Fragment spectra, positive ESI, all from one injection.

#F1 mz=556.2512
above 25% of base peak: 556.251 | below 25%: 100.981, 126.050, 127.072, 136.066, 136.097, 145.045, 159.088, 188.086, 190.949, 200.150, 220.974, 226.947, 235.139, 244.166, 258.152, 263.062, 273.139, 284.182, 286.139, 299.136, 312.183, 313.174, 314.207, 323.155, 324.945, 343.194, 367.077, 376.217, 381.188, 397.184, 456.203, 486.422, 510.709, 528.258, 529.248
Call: Likely formula C29H35N5O5 ([M+Na]+, ion C29H35N5NaO5+). Another ion of the same compound would help confirm this. Estimated probability 0.92. Eluted at 5.4 min.

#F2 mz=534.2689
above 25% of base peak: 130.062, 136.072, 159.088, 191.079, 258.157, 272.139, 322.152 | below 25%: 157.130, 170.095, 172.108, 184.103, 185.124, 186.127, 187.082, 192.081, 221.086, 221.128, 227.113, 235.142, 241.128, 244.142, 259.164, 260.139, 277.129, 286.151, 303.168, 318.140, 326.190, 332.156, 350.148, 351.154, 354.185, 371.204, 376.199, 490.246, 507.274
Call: Main product ions: 371.204 C20H27N4O3+, 272.139 C15H18N3O2+, 244.142 C14H18N3O+, 241.128 C10H17N4O3+, 159.088 C5H11N4O2+, 136.072 C3H10N3O3+. Likely formula C29H35N5O5 ([M+H]+, ion C29H36N5O5+). Estimated probability 0.91. Eluted at 5.4 min.

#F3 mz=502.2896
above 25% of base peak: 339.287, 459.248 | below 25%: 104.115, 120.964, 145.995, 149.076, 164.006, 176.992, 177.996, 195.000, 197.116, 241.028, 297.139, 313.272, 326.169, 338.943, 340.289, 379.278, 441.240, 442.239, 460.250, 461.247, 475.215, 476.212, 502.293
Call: Peaks explained: 459.248 C21H41NaO7P+, 379.278 C21H40NaO4+, 176.992 C3H7NaO5P+, 164.006 C2H8NNaO4P+. C23H46NO7P, [M+Na]+: LPE 18:1 or an isomer (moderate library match). Eluted at 6.8 min.

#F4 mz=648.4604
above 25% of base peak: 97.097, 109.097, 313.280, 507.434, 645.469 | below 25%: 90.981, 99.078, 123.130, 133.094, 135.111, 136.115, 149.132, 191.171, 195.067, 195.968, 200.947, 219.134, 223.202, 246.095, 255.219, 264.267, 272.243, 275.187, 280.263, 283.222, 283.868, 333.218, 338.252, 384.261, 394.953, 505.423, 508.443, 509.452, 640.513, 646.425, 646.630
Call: Main product ions: 509.452 C32H61O4+, 508.443 C28H63NO4P+, 505.423 C32H57O4+, 280.263 C18H34NO+, 264.267 C18H34N+, 149.132 C11H17+. Fragments are those of a phosphatidylethanolamine. Mass fits PE 29:1, C34H66NO8P, as [M+H]+. Eluted at 10.2 min.

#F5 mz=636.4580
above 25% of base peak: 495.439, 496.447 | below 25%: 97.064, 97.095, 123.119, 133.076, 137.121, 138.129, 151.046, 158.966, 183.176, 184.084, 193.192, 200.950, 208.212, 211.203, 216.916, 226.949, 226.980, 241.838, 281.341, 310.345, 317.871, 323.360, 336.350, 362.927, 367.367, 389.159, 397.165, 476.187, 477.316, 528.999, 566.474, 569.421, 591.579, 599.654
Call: Main product ions: 495.439 C31H59O4+, 97.064 C6H9O+. Level 3: PE 28:0 | C33H66NO8P | [M+H]+. Eluted at 13.2 min.

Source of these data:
Study organism: Homo sapiens
Acquired on: maXis
Preparation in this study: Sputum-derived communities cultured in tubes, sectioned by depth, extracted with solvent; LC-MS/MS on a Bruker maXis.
Sample: material: sputum culture section; treatment: untreated
Title: 3D WinCF Tubes
Keywords: cystic fibrosis
MassIVE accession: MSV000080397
